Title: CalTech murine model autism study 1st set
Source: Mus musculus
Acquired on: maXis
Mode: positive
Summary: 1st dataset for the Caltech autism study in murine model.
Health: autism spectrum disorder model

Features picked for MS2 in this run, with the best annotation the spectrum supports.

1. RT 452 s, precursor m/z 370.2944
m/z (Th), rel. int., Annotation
85.027, 17, C4H5O2+
86.030, 1, 
109.099, 1, 
121.099, 1, 
135.116, 1, C10H15+
144.102, 2, C7H14NO2+
191.177, 1, C14H23+ (C7H17NO4 lost)
209.188, 1, C14H25O+ (C7H15NO3 lost)
268.262, 2, C17H34NO+ (C4H6O3 lost)
311.220, 5, C18H31O4+ (C3H9N lost)
312.224, 1, 
370.294, 100, C21H40NO4+ precursor
Call: [M+H]+ of CAR 14:1, C21H39NO4 (rule-based lipid annotation).

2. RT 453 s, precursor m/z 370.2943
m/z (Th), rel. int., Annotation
85.027, 17, C4H5O2+
86.031, 1, 
121.101, 1, C9H13+
135.115, 1, 
144.101, 1, C7H14NO2+
191.178, 1, C14H23+ (C7H17NO4 lost)
209.191, 1, 
268.262, 2, C17H34NO+ (C4H6O3 lost)
311.221, 4, C18H31O4+ (C3H9N lost)
312.222, 1, 
370.294, 100, C21H40NO4+ precursor
Call: acylcarnitine; CAR 14:1; C21H39NO4; [M+H]+.

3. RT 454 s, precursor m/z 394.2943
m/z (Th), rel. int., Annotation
81.068, 2, 
83.084, 2, 
85.026, 21, 
93.070, 3, 
95.078, 2, 
107.086, 2, 
119.086, 2, 
121.101, 2, C9H13+
144.102, 4, 
157.043, 2, 
191.179, 4, C14H23+
233.187, 4, 
392.281, 7, 
394.295, 100, C23H40NO4+ precursor
Call: CAR 16:3, C23H39NO4, [M+H]+; acylcarnitine by its class-specific fragments.

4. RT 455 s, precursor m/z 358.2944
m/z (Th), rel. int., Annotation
85.027, 26, C4H5O2+
86.031, 1, 
95.084, 1, 
109.101, 1, C8H13+
144.101, 2, C7H14NO2+
180.909, 1, 
192.101, 1, 
197.190, 3, 
236.991, 1, 
279.698, 1, 
296.928, 1, 
299.222, 7, 
338.268, 1, 
358.294, 100, C20H40NO4+ precursor
Call: acylcarnitine; CAR 13:0; C20H39NO4; [M+H]+. Branching and the place of the chain on the backbone are not determined.

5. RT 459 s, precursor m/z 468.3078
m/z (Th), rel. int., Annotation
104.107, 18, C5H14NO+
124.997, 4, 
184.072, 66, C5H15NO4P+
185.079, 1, 
258.110, 2, 
285.241, 2, 
286.241, 2, 
450.296, 4, C22H45NO6P+ (H2O lost)
468.308, 100, C22H47NO7P+ precursor
Call: Level 3: LPC 14:0 | C22H46NO7P | [M+H]+.

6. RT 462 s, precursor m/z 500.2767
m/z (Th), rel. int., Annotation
79.055, 4, 
91.056, 5, 
117.069, 8, C9H9+
119.089, 4, 
129.054, 4, 
131.086, 5, 
149.133, 5, 
159.120, 6, 
173.134, 5, 
312.268, 12, 
359.258, 100, 
360.263, 15, 
482.264, 6, C25H41NO6P+ (H2O lost)
500.280, 23, 
Call: lysophosphatidylethanolamine; LPE 20:5; C25H42NO7P; [M+H]+. Double-bond position and branching are not determined.

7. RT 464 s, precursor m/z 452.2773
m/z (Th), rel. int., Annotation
83.087, 3, 
85.061, 3, 
121.097, 3, 
135.115, 5, C10H15+
137.132, 3, 
216.068, 4, 
237.222, 8, 
280.268, 4, 
311.256, 100, C19H35O3+ (C2H8NO4P lost)
312.260, 24, 
347.008, 3, 
405.075, 3, 
422.279, 3, 
452.280, 16, 
Call: LPE 16:1, C21H42NO7P, [M+H]+; lysophosphatidylethanolamine by its class-specific fragments.

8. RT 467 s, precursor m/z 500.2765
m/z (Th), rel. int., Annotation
131.087, 4, 
133.098, 5, 
135.116, 4, C10H15+
145.100, 4, C11H13+
185.076, 4, 
198.054, 5, C12H8NO2+
216.059, 3, 
285.220, 4, C20H29O+
328.260, 12, C22H34NO+ (C3H9O6P lost)
359.256, 52, C23H35O3+ (C2H8NO4P lost)
360.262, 7, C19H39NO3P+ (C6H4O4 lost)
482.262, 15, C25H41NO6P+ (H2O lost)
483.272, 4, 
500.275, 100, C25H43NO7P+ precursor
Call: lysophosphatidylethanolamine; LPE 20:5; C25H42NO7P; [M+H]+. The chain is known only by its carbons and double bonds.

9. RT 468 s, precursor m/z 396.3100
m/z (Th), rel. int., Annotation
81.069, 1, C6H9+
83.084, 1, 
85.027, 13, C4H5O2+
95.084, 1, C7H11+
144.101, 1, C7H14NO2+
217.193, 1, 
235.207, 1, 
337.235, 1, C20H33O4+ (C3H9N lost)
396.310, 100, C23H42NO4+ precursor
Call: acylcarnitine; CAR 16:2; C23H41NO4; [M+H]+.

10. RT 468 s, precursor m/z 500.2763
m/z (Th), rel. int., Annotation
79.053, 3, C6H7+
98.983, 3, H4O4P+
129.053, 2, C6H9O3+
135.115, 2, C10H15+
155.008, 2, C3H8O5P+
201.163, 3, C15H21+
285.220, 3, C20H29O+
328.261, 7, C22H34NO+ (C3H9O6P lost)
359.258, 36, 
360.260, 9, 
361.263, 3, 
482.267, 19, 
483.270, 3, 
500.277, 100, C25H43NO7P+ precursor
Call: lysophosphatidylethanolamine; LPE 20:5; C25H42NO7P; [M+H]+.

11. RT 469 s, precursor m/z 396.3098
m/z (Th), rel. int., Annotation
83.084, 1, C6H11+
85.027, 10, C4H5O2+
144.105, 1, 
217.198, 1, 
337.237, 1, 
396.310, 100, C23H42NO4+ precursor
Call: The ion is C23H42NO4+. Likely class: Fatty Acyls. Confidence 0.97.

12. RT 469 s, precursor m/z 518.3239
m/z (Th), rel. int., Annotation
86.096, 8, C5H12N+
88.038, 9, C3H6NO2+
104.105, 11, C5H14NO+
121.101, 4, C9H13+
124.996, 7, 
184.071, 73, C5H15NO4P+
260.058, 7, 
264.269, 5, 
311.253, 9, 
335.260, 28, C24H33N+•
348.263, 5, C18H39NO3P+ (C8H10O4 lost)
501.302, 6, 
516.297, 5, 
518.323, 100, C26H49NO7P+ precursor
Call: Fragments are those of a lysophosphatidylcholine. Mass fits LPC 18:3, C26H48NO7P, as [M+H]+. Double-bond position and branching are not determined.
